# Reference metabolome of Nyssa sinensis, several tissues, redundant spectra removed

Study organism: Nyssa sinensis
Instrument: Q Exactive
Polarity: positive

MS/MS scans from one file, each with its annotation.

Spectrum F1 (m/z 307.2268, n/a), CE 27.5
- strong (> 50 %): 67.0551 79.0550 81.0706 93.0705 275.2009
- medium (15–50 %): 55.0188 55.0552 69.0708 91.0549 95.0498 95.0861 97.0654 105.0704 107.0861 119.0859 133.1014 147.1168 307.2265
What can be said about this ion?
Composition C19H31O3+; not identified further.
Possible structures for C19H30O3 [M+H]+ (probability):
- CCC=CCC1C(=O)C=CC1CCCCCCCC(=O)OC (0.10)
- not listed (0.90)
Assigned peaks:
- 55.0188 C3H3O+
- 55.0552 C4H7+
- 67.0551 C5H7+
- 69.0708 C5H9+
- 79.0550 C6H7+
- 81.0706 C6H9+
- 91.0549 C7H7+
- 93.0705 C7H9+
- 95.0498 C6H7O+
- 95.0861 C7H11+
- 97.0654 C6H9O+
- 105.0704 C8H9+
- 107.0861 C8H11+
- 119.0859 C9H11+ (loss of C10H20O3)
- 133.1014 C10H13+ (loss of C9H18O3)
- 147.1168 C11H15+ (loss of C8H16O3)
- 275.2009 C18H27O2+ (loss of CH4O)
- 307.2265 precursor

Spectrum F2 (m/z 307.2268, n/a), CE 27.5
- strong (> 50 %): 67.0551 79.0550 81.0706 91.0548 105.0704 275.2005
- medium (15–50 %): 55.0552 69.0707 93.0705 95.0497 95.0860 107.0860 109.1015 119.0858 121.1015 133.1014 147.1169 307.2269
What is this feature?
Composition C19H31O3+; not identified further.
Possible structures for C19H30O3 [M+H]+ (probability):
- CCC=CCC1C(=O)C=CC1CCCCCCCC(=O)OC (0.10)
- not listed (0.90)
Assigned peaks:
- 55.0552 C4H7+
- 67.0551 C5H7+
- 69.0707 C5H9+
- 79.0550 C6H7+
- 81.0706 C6H9+
- 91.0548 C7H7+
- 93.0705 C7H9+
- 95.0497 C6H7O+
- 95.0860 C7H11+
- 105.0704 C8H9+
- 107.0860 C8H11+
- 109.1015 C8H13+ (loss of C11H18O3)
- 119.0858 C9H11+ (loss of C10H20O3)
- 121.1015 C9H13+ (loss of C10H18O3)
- 133.1014 C10H13+ (loss of C9H18O3)
- 147.1169 C11H15+ (loss of C8H16O3)
- 275.2005 C18H27O2+ (loss of CH4O)
- 307.2269 precursor

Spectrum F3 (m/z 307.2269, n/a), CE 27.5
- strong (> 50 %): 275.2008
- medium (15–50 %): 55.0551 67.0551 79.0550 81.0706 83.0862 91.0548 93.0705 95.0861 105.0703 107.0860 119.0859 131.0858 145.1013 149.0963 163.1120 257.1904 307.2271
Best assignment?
Composition C19H31O3+; not identified further.
Possible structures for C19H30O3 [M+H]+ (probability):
- CCC=CCC1C(=O)C=CC1CCCCCCCC(=O)OC (0.10)
- not listed (0.90)
Assigned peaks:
- 55.0551 C4H7+
- 67.0551 C5H7+
- 79.0550 C6H7+
- 81.0706 C6H9+
- 83.0862 C6H11+
- 91.0548 C7H7+
- 93.0705 C7H9+
- 95.0861 C7H11+
- 105.0703 C8H9+
- 107.0860 C8H11+
- 119.0859 C9H11+ (loss of C10H20O3)
- 131.0858 C10H11+ (loss of C9H20O3)
- 145.1013 C11H13+ (loss of C8H18O3)
- 149.0963 C10H13O+ (loss of C9H18O2)
- 163.1120 C11H15O+ (loss of C8H16O2)
- 257.1904 C18H25O+ (loss of CH6O2)
- 275.2008 C18H27O2+ (loss of CH4O)
- 307.2271 precursor

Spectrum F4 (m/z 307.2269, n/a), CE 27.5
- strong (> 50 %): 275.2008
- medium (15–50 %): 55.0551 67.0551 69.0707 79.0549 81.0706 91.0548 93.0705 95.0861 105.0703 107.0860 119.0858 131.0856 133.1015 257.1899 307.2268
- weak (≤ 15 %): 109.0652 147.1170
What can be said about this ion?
Composition C19H31O3+; not identified further.
Possible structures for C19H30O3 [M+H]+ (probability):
- CCC=CCC1C(=O)C=CC1CCCCCCCC(=O)OC (0.10)
- not listed (0.90)
Assigned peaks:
- 55.0551 C4H7+
- 67.0551 C5H7+
- 69.0707 C5H9+
- 79.0549 C6H7+
- 81.0706 C6H9+
- 91.0548 C7H7+
- 93.0705 C7H9+
- 95.0861 C7H11+
- 105.0703 C8H9+
- 107.0860 C8H11+
- 109.0652 C7H9O+ (loss of C12H22O2)
- 119.0858 C9H11+ (loss of C10H20O3)
- 131.0856 C10H11+ (loss of C9H20O3)
- 133.1015 C10H13+ (loss of C9H18O3)
- 147.1170 C11H15+ (loss of C8H16O3)
- 257.1899 C18H25O+ (loss of CH6O2)
- 275.2008 C18H27O2+ (loss of CH4O)
- 307.2268 precursor

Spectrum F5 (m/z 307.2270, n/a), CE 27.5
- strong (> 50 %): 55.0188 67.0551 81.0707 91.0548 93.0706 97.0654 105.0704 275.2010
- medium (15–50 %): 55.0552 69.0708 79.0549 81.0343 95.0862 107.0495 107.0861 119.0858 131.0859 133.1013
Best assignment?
Composition C19H31O3+; not identified further.
Possible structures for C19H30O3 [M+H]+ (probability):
- CCC=CCC1C(=O)C=CC1CCCCCCCC(=O)OC (0.10)
- not listed (0.90)
Assigned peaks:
- 55.0188 C3H3O+
- 55.0552 C4H7+
- 67.0551 C5H7+
- 69.0708 C5H9+
- 79.0549 C6H7+
- 81.0343 C5H5O+
- 81.0707 C6H9+
- 91.0548 C7H7+
- 93.0706 C7H9+
- 95.0862 C7H11+
- 97.0654 C6H9O+
- 105.0704 C8H9+
- 107.0495 C7H7O+
- 107.0861 C8H11+
- 119.0858 C9H11+ (loss of C10H20O3)
- 131.0859 C10H11+ (loss of C9H20O3)
- 133.1013 C10H13+ (loss of C9H18O3)
- 275.2010 C18H27O2+ (loss of CH4O)

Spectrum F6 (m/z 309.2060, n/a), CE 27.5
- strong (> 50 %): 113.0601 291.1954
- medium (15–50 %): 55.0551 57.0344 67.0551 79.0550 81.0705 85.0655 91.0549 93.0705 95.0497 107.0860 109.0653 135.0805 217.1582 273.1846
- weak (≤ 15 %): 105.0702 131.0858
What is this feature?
Composition C18H29O4+; not identified further.
Possible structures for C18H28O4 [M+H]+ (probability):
- 9-L1-PhytoP (LMFA02030005), CCC1=C(C=CC(O)CCCCCCCC(=O)O)CCC1=O (0.11)
- not listed (0.89)
Assigned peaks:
- 55.0551 C4H7+
- 57.0344 C3H5O+
- 67.0551 C5H7+
- 79.0550 C6H7+
- 81.0705 C6H9+
- 85.0655 C5H9O+
- 91.0549 C7H7+
- 93.0705 C7H9+
- 95.0497 C6H7O+
- 105.0702 C8H9+
- 107.0860 C8H11+
- 109.0653 C7H9O+
- 113.0601 C6H9O2+ (loss of C12H20O2)
- 131.0858 C10H11+ (loss of C8H18O4)
- 135.0805 C9H11O+ (loss of C9H18O3)
- 217.1582 C15H21O+ (loss of C3H8O3)
- 273.1846 C18H25O2+ (loss of 2 H2O)
- 291.1954 C18H27O3+ (loss of H2O)

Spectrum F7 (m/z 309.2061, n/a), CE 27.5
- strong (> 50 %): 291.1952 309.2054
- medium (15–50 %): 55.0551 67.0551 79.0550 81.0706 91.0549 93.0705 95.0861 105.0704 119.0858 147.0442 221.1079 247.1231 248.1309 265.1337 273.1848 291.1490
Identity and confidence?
Composition C18H29O4+; not identified further.
Assigned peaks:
- 55.0551 C4H7+
- 67.0551 C5H7+
- 79.0550 C6H7+
- 81.0706 C6H9+
- 91.0549 C7H7+
- 93.0705 C7H9+
- 95.0861 C7H11+
- 105.0704 C8H9+
- 119.0858 C9H11+ (loss of C9H18O4)
- 147.0442 C9H7O2+ (loss of C9H22O2)
- 273.1848 C18H25O2+ (loss of 2 H2O)
- 291.1952 C18H27O3+ (loss of H2O)
- 309.2054 precursor

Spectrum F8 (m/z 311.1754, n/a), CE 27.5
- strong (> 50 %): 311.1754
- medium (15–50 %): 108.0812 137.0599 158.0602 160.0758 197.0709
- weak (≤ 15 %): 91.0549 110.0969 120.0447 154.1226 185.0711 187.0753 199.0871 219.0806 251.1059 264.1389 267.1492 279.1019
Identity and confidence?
Likely formula C19H22N2O2 ([M+H]+, ion C19H23N2O2+).
Assigned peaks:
- 91.0549 C7H7+
- 108.0812 C7H10N+
- 110.0969 C7H12N+
- 120.0447 C7H6NO+ (loss of C12H17NO)
- 137.0599 C8H9O2+ (loss of C11H14N2)
- 154.1226 C9H16NO+ (loss of C10H7NO)
- 158.0602 C10H8NO+ (loss of C9H15NO)
- 160.0758 C10H10NO+ (loss of C9H13NO)
- 185.0711 C11H9N2O+ (loss of C8H14O)
- 187.0753 C12H11O2+ (loss of C7H12N2)
- 197.0709 C12H9N2O+ (loss of C7H14O)
- 199.0871 C12H11N2O+ (loss of C7H12O)
- 219.0806 C16H11O+ (loss of C3H12N2O)
- 264.1389 C18H18NO+ (loss of CH5NO)
- 267.1492 C17H19N2O+ (loss of C2H4O)
- 311.1754 precursor

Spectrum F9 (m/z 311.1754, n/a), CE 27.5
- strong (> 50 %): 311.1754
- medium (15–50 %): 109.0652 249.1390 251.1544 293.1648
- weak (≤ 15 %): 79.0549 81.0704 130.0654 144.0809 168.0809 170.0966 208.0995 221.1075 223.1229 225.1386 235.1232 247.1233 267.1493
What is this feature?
Composition C19H23N2O2+; not identified further.
Assigned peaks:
- 79.0549 C6H7+
- 81.0704 C6H9+
- 109.0652 C7H9O+
- 130.0654 C9H8N+ (loss of C10H15NO2)
- 144.0809 C10H10N+ (loss of C9H13NO2)
- 168.0809 C12H10N+ (loss of C7H13NO2)
- 170.0966 C12H12N+ (loss of C7H11NO2)
- 221.1075 C15H13N2+ (loss of C4H10O2)
- 223.1229 C15H15N2+ (loss of C4H8O2)
- 225.1386 C15H17N2+ (loss of C4H6O2)
- 235.1232 C16H15N2+ (loss of C3H8O2)
- 247.1233 C17H15N2+ (loss of C2H8O2)
- 249.1390 C17H17N2+ (loss of C2H6O2)
- 251.1544 C17H19N2+ (loss of C2H4O2)
- 267.1493 C17H19N2O+ (loss of C2H4O)
- 293.1648 C19H21N2O+ (loss of H2O)
- 311.1754 precursor

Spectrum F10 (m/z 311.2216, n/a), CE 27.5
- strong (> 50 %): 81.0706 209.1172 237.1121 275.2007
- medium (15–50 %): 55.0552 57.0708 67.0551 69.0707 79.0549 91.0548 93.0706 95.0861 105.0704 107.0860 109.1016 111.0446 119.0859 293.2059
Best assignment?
Composition C18H31O4+; not identified further.
Assigned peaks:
- 55.0552 C4H7+
- 57.0708 C4H9+
- 67.0551 C5H7+
- 69.0707 C5H9+
- 79.0549 C6H7+
- 81.0706 C6H9+
- 91.0548 C7H7+
- 93.0706 C7H9+
- 95.0861 C7H11+
- 105.0704 C8H9+
- 107.0860 C8H11+
- 109.1016 C8H13+
- 111.0446 C6H7O2+
- 119.0859 C9H11+ (loss of C9H20O4)
- 209.1172 C12H17O3+ (loss of C6H14O)
- 275.2007 C18H27O2+ (loss of 2 H2O)

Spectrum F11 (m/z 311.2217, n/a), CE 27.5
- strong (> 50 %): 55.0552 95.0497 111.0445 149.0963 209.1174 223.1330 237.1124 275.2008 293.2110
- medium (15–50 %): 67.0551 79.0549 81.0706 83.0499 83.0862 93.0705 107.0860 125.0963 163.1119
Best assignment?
Composition C18H31O4+; not identified further.
Assigned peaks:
- 55.0552 C4H7+
- 67.0551 C5H7+
- 79.0549 C6H7+
- 81.0706 C6H9+
- 83.0499 C5H7O+
- 83.0862 C6H11+
- 93.0705 C7H9+
- 95.0497 C6H7O+
- 107.0860 C8H11+
- 111.0445 C6H7O2+
- 125.0963 C8H13O+ (loss of C10H18O3)
- 149.0963 C10H13O+ (loss of C8H18O3)
- 163.1119 C11H15O+ (loss of C7H16O3)
- 209.1174 C12H17O3+ (loss of C6H14O)
- 223.1330 C13H19O3+ (loss of C5H12O)
- 275.2008 C18H27O2+ (loss of 2 H2O)
- 293.2110 C18H29O3+ (loss of H2O)

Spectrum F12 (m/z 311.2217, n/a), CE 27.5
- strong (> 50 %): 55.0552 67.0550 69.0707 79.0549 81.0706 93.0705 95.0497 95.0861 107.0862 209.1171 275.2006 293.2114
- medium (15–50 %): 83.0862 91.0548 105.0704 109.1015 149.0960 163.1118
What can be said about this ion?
Composition C18H31O4+; not identified further.
Possible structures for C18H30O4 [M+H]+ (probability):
- Sterebin A, CC(=O)C=CC1C(C)(O)C(O)C(O)C2C(C)(C)CCCC21C (0.07)
- not listed (0.93)
Assigned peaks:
- 55.0552 C4H7+
- 67.0550 C5H7+
- 69.0707 C5H9+
- 79.0549 C6H7+
- 81.0706 C6H9+
- 83.0862 C6H11+
- 91.0548 C7H7+
- 93.0705 C7H9+
- 95.0497 C6H7O+
- 95.0861 C7H11+
- 105.0704 C8H9+
- 107.0862 C8H11+
- 109.1015 C8H13+
- 149.0960 C10H13O+ (loss of C8H18O3)
- 163.1118 C11H15O+ (loss of C7H16O3)
- 209.1171 C12H17O3+ (loss of C6H14O)
- 275.2006 C18H27O2+ (loss of 2 H2O)
- 293.2114 C18H29O3+ (loss of H2O)

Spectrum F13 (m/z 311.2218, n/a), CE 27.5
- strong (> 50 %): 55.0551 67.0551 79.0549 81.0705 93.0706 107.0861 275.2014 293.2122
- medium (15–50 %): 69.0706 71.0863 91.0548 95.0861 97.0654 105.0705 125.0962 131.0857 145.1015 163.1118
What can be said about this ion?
Composition C18H31O4+; not identified further.
Assigned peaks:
- 55.0551 C4H7+
- 67.0551 C5H7+
- 69.0706 C5H9+
- 71.0863 C5H11+
- 79.0549 C6H7+
- 81.0705 C6H9+
- 91.0548 C7H7+
- 93.0706 C7H9+
- 95.0861 C7H11+
- 97.0654 C6H9O+
- 105.0705 C8H9+
- 107.0861 C8H11+
- 125.0962 C8H13O+ (loss of C10H18O3)
- 131.0857 C10H11+ (loss of C8H20O4)
- 145.1015 C11H13+ (loss of C7H18O4)
- 163.1118 C11H15O+ (loss of C7H16O3)
- 275.2014 C18H27O2+ (loss of 2 H2O)
- 293.2122 C18H29O3+ (loss of H2O)

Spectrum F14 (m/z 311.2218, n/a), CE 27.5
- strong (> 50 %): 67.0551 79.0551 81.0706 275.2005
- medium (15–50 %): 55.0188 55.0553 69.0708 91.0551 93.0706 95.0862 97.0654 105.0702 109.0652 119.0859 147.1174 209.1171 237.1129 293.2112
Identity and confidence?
Composition C18H31O4+; not identified further.
Assigned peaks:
- 55.0188 C3H3O+
- 55.0553 C4H7+
- 67.0551 C5H7+
- 69.0708 C5H9+
- 79.0551 C6H7+
- 81.0706 C6H9+
- 91.0551 C7H7+
- 93.0706 C7H9+
- 95.0862 C7H11+
- 97.0654 C6H9O+
- 105.0702 C8H9+
- 109.0652 C7H9O+
- 119.0859 C9H11+ (loss of C9H20O4)
- 147.1174 C11H15+ (loss of C7H16O4)
- 209.1171 C12H17O3+ (loss of C6H14O)
- 275.2005 C18H27O2+ (loss of 2 H2O)
- 293.2112 C18H29O3+ (loss of H2O)

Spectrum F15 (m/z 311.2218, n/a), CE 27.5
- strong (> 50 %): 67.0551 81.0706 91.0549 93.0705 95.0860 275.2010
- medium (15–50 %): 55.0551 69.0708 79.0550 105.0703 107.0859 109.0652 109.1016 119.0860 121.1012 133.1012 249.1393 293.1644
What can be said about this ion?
Composition C18H31O4+; not identified further.
Possible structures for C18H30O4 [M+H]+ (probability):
- Sterebin A, CC(=O)C=CC1C(C)(O)C(O)C(O)C2C(C)(C)CCCC21C (0.24)
- not listed (0.76)
Assigned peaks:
- 55.0551 C4H7+
- 67.0551 C5H7+
- 69.0708 C5H9+
- 79.0550 C6H7+
- 81.0706 C6H9+
- 91.0549 C7H7+
- 93.0705 C7H9+
- 95.0860 C7H11+
- 105.0703 C8H9+
- 107.0859 C8H11+
- 109.0652 C7H9O+
- 109.1016 C8H13+
- 119.0860 C9H11+ (loss of C9H20O4)
- 121.1012 C9H13+ (loss of C9H18O4)
- 133.1012 C10H13+ (loss of C8H18O4)
- 275.2010 C18H27O2+ (loss of 2 H2O)

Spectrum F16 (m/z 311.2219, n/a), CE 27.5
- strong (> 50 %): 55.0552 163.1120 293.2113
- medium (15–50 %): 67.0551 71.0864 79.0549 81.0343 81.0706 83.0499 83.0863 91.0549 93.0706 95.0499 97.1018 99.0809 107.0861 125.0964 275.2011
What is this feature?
Composition C18H31O4+; not identified further.
Assigned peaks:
- 55.0552 C4H7+
- 67.0551 C5H7+
- 71.0864 C5H11+
- 79.0549 C6H7+
- 81.0343 C5H5O+
- 81.0706 C6H9+
- 83.0499 C5H7O+
- 83.0863 C6H11+
- 91.0549 C7H7+
- 93.0706 C7H9+
- 95.0499 C6H7O+
- 97.1018 C7H13+
- 99.0809 C6H11O+
- 107.0861 C8H11+
- 125.0964 C8H13O+ (loss of C10H18O3)
- 163.1120 C11H15O+ (loss of C7H16O3)
- 275.2011 C18H27O2+ (loss of 2 H2O)
- 293.2113 C18H29O3+ (loss of H2O)

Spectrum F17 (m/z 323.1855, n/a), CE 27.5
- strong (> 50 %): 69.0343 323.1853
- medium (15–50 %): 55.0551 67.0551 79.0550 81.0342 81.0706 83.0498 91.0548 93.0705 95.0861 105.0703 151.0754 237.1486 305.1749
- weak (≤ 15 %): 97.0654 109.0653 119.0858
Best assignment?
Composition C18H27O5+; not identified further.
Possible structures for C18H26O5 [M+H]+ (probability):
- C=C(C)C(=O)OC1CC2OC1CC2CCCCC1COC(=O)C1 (0.09)
- C=C(C)C(=O)OC1CC2CC(CCCCC3COC(=O)C3)C1O2 (0.04)
- not listed (0.87)
Assigned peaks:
- 55.0551 C4H7+
- 67.0551 C5H7+
- 69.0343 C4H5O+
- 79.0550 C6H7+
- 81.0342 C5H5O+
- 81.0706 C6H9+
- 83.0498 C5H7O+
- 91.0548 C7H7+
- 93.0705 C7H9+
- 95.0861 C7H11+
- 97.0654 C6H9O+
- 105.0703 C8H9+
- 109.0653 C7H9O+
- 119.0858 C9H11+
- 151.0754 C9H11O2+ (loss of C9H16O3)
- 237.1486 C14H21O3+ (loss of C4H6O2)
- 305.1749 C18H25O4+ (loss of H2O)
- 323.1853 precursor

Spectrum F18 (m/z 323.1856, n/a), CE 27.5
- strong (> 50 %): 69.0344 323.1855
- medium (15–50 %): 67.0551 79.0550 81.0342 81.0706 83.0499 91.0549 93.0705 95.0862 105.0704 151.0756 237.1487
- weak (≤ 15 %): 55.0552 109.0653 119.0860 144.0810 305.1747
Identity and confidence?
Composition C18H27O5+; not identified further.
Possible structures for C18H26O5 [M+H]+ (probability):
- C=C(C)C(=O)OC1CC2OC1CC2CCCCC1COC(=O)C1 (0.09)
- C=C(C)C(=O)OC1CC2CC(CCCCC3COC(=O)C3)C1O2 (0.04)
- not listed (0.87)
Assigned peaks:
- 55.0552 C4H7+
- 67.0551 C5H7+
- 69.0344 C4H5O+
- 79.0550 C6H7+
- 81.0342 C5H5O+
- 81.0706 C6H9+
- 83.0499 C5H7O+
- 91.0549 C7H7+
- 93.0705 C7H9+
- 95.0862 C7H11+
- 105.0704 C8H9+
- 109.0653 C7H9O+
- 119.0860 C9H11+
- 151.0756 C9H11O2+ (loss of C9H16O3)
- 237.1487 C14H21O3+ (loss of C4H6O2)
- 305.1747 C18H25O4+ (loss of H2O)
- 323.1855 precursor

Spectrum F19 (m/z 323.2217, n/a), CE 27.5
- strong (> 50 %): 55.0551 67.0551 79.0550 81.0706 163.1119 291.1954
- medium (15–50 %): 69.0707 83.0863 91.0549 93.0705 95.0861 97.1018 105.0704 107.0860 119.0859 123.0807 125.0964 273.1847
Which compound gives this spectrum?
Composition C19H31O4+; not identified further.
Assigned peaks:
- 55.0551 C4H7+
- 67.0551 C5H7+
- 69.0707 C5H9+
- 79.0550 C6H7+
- 81.0706 C6H9+
- 83.0863 C6H11+
- 91.0549 C7H7+
- 93.0705 C7H9+
- 95.0861 C7H11+
- 97.1018 C7H13+
- 105.0704 C8H9+
- 107.0860 C8H11+
- 119.0859 C9H11+
- 123.0807 C8H11O+
- 125.0964 C8H13O+ (loss of C11H18O3)
- 163.1119 C11H15O+ (loss of C8H16O3)
- 273.1847 C18H25O2+ (loss of CH6O2)
- 291.1954 C18H27O3+ (loss of CH4O)

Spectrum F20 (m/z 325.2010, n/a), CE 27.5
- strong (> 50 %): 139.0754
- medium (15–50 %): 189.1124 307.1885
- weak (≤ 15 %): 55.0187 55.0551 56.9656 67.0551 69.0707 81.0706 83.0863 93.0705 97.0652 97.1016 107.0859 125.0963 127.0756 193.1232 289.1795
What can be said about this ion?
Composition C18H29O5+; not identified further.
Assigned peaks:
- 55.0187 C3H3O+
- 55.0551 C4H7+
- 67.0551 C5H7+
- 69.0707 C5H9+
- 81.0706 C6H9+
- 83.0863 C6H11+
- 93.0705 C7H9+
- 97.0652 C6H9O+
- 97.1016 C7H13+
- 107.0859 C8H11+
- 125.0963 C8H13O+
- 127.0756 C7H11O2+ (loss of C11H18O3)
- 139.0754 C8H11O2+ (loss of C10H18O3)
- 189.1124 C9H17O4+ (loss of C9H12O)
- 193.1232 C12H17O2+ (loss of C6H12O3)
- 289.1795 C18H25O3+ (loss of 2 H2O)

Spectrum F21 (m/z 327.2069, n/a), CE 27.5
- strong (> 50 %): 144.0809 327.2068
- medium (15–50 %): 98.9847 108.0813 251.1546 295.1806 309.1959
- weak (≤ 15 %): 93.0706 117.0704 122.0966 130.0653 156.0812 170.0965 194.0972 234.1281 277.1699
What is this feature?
Likely formula C20H26N2O2 ([M+H]+, ion C20H27N2O2+).
Assigned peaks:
- 93.0706 C7H9+
- 108.0813 C7H10N+
- 117.0704 C9H9+
- 122.0966 C8H12N+
- 130.0653 C9H8N+ (loss of C11H19NO2)
- 144.0809 C10H10N+ (loss of C10H17NO2)
- 156.0812 C11H10N+ (loss of C9H17NO2)
- 170.0965 C12H12N+ (loss of C8H15NO2)
- 194.0972 C14H12N+ (loss of C6H15NO2)
- 234.1281 C17H16N+ (loss of C3H11NO2)
- 251.1546 C17H19N2+ (loss of C3H8O2)
- 277.1699 C19H21N2+ (loss of CH6O2)
- 295.1806 C19H23N2O+ (loss of CH4O)
- 309.1959 C20H25N2O+ (loss of H2O)
- 327.2068 precursor

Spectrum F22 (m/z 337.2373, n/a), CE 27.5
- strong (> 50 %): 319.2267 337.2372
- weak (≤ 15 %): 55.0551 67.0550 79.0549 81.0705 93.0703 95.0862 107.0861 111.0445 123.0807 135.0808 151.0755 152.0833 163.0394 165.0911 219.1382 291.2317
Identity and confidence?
Composition C20H33O4+; not identified further.
Assigned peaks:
- 55.0551 C4H7+
- 67.0550 C5H7+
- 79.0549 C6H7+
- 81.0705 C6H9+
- 93.0703 C7H9+
- 95.0862 C7H11+
- 107.0861 C8H11+
- 111.0445 C6H7O2+
- 123.0807 C8H11O+
- 135.0808 C9H11O+
- 151.0755 C9H11O2+ (loss of C11H22O2)
- 163.0394 C9H7O3+ (loss of C11H26O)
- 165.0911 C10H13O2+ (loss of C10H20O2)
- 219.1382 C14H19O2+ (loss of C6H14O2)
- 291.2317 C19H31O2+ (loss of CH2O2)
- 319.2267 C20H31O3+ (loss of H2O)
- 337.2372 precursor

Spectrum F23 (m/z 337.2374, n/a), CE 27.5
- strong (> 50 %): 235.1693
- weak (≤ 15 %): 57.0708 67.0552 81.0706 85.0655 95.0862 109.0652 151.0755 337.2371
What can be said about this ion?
Composition C20H33O4+; not identified further.
Assigned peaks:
- 57.0708 C4H9+
- 67.0552 C5H7+
- 81.0706 C6H9+
- 85.0655 C5H9O+
- 95.0862 C7H11+
- 109.0652 C7H9O+
- 151.0755 C9H11O2+ (loss of C11H22O2)
- 235.1693 C15H23O2+ (loss of C5H10O2)
- 337.2371 precursor

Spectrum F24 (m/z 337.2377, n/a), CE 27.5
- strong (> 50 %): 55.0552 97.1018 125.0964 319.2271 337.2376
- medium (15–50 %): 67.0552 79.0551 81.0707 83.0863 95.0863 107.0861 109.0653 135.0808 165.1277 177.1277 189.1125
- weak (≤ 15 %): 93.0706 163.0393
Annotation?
Composition C20H33O4+; not identified further.
Assigned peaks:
- 55.0552 C4H7+
- 67.0552 C5H7+
- 79.0551 C6H7+
- 81.0707 C6H9+
- 83.0863 C6H11+
- 93.0706 C7H9+
- 95.0863 C7H11+
- 97.1018 C7H13+
- 107.0861 C8H11+
- 109.0653 C7H9O+
- 125.0964 C8H13O+
- 135.0808 C9H11O+
- 163.0393 C9H7O3+ (loss of C11H26O)
- 165.1277 C11H17O+ (loss of C9H16O3)
- 177.1277 C12H17O+ (loss of C8H16O3)
- 189.1125 C9H17O4+ (loss of C11H16)
- 319.2271 C20H31O3+ (loss of H2O)
- 337.2376 precursor

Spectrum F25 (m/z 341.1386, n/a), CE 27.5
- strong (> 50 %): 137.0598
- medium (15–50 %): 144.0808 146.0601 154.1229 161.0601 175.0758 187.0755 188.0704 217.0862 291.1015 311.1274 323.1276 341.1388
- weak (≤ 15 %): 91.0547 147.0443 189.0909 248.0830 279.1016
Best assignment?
Composition C20H21O5+; not identified further.
Assigned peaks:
- 91.0547 C7H7+
- 137.0598 C8H9O2+
- 147.0443 C9H7O2+ (loss of C11H14O3)
- 161.0601 C10H9O2+ (loss of C10H12O3)
- 175.0758 C11H11O2+ (loss of C9H10O3)
- 187.0755 C12H11O2+ (loss of C8H10O3)
- 189.0909 C12H13O2+ (loss of C8H8O3)
- 217.0862 C13H13O3+ (loss of C7H8O2)
- 248.0830 C17H12O2+•
- 279.1016 C18H15O3+ (loss of C2H6O2)
- 291.1015 C19H15O3+ (loss of CH6O2)
- 311.1274 C19H19O4+ (loss of CH2O)
- 323.1276 C20H19O4+ (loss of H2O)
- 341.1388 precursor

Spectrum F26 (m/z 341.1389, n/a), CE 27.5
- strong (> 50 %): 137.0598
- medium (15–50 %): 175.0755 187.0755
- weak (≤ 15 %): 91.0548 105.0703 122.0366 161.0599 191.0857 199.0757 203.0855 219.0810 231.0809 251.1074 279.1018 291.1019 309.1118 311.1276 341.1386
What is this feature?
Composition C20H21O5+; not identified further.
Assigned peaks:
- 91.0548 C7H7+
- 105.0703 C8H9+
- 122.0366 C7H6O2+•
- 137.0598 C8H9O2+
- 161.0599 C10H9O2+ (loss of C10H12O3)
- 175.0755 C11H11O2+ (loss of C9H10O3)
- 187.0755 C12H11O2+ (loss of C8H10O3)
- 191.0857 C15H11+ (loss of C5H10O5)
- 199.0757 C13H11O2+ (loss of C7H10O3)
- 203.0855 C16H11+ (loss of C4H10O5)
- 219.0810 C16H11O+ (loss of C4H10O4)
- 231.0809 C17H11O+ (loss of C3H10O4)
- 251.1074 C17H15O2+ (loss of C3H6O3)
- 279.1018 C18H15O3+ (loss of C2H6O2)
- 291.1019 C19H15O3+ (loss of CH6O2)
- 309.1118 C19H17O4+ (loss of CH4O)
- 311.1276 C19H19O4+ (loss of CH2O)
- 341.1386 precursor

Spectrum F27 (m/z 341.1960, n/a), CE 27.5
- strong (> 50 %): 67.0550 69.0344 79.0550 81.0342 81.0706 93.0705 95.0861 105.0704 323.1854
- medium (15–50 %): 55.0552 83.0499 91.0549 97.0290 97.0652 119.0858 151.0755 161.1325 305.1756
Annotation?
Composition C18H29O6+; not identified further.
Assigned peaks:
- 55.0552 C4H7+
- 67.0550 C5H7+
- 69.0344 C4H5O+
- 79.0550 C6H7+
- 81.0342 C5H5O+
- 81.0706 C6H9+
- 83.0499 C5H7O+
- 91.0549 C7H7+
- 93.0705 C7H9+
- 95.0861 C7H11+
- 97.0290 C5H5O2+
- 97.0652 C6H9O+
- 105.0704 C8H9+
- 119.0858 C9H11+
- 151.0755 C9H11O2+ (loss of C9H18O4)
- 161.1325 C12H17+ (loss of C6H12O6)
- 305.1756 C18H25O4+ (loss of 2 H2O)
- 323.1854 C18H27O5+ (loss of H2O)

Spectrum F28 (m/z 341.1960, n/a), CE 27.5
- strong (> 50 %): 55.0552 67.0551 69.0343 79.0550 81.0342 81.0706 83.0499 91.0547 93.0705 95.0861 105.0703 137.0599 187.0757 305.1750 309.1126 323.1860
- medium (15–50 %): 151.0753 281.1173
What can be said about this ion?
Composition C18H29O6+; not identified further.
Assigned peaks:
- 55.0552 C4H7+
- 67.0551 C5H7+
- 69.0343 C4H5O+
- 79.0550 C6H7+
- 81.0342 C5H5O+
- 81.0706 C6H9+
- 83.0499 C5H7O+
- 91.0547 C7H7+
- 93.0705 C7H9+
- 95.0861 C7H11+
- 105.0703 C8H9+
- 137.0599 C8H9O2+
- 151.0753 C9H11O2+ (loss of C9H18O4)
- 187.0757 C12H11O2+ (loss of C6H18O4)
- 305.1750 C18H25O4+ (loss of 2 H2O)
- 323.1860 C18H27O5+ (loss of H2O)

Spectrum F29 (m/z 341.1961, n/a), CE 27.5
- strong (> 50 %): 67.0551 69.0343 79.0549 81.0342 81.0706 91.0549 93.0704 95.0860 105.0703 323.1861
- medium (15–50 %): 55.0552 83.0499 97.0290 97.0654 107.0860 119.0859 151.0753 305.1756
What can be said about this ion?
Composition C18H29O6+; not identified further.
Assigned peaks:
- 55.0552 C4H7+
- 67.0551 C5H7+
- 69.0343 C4H5O+
- 79.0549 C6H7+
- 81.0342 C5H5O+
- 81.0706 C6H9+
- 83.0499 C5H7O+
- 91.0549 C7H7+
- 93.0704 C7H9+
- 95.0860 C7H11+
- 97.0290 C5H5O2+
- 97.0654 C6H9O+
- 105.0703 C8H9+
- 107.0860 C8H11+
- 119.0859 C9H11+
- 151.0753 C9H11O2+ (loss of C9H18O4)
- 305.1756 C18H25O4+ (loss of 2 H2O)
- 323.1861 C18H27O5+ (loss of H2O)
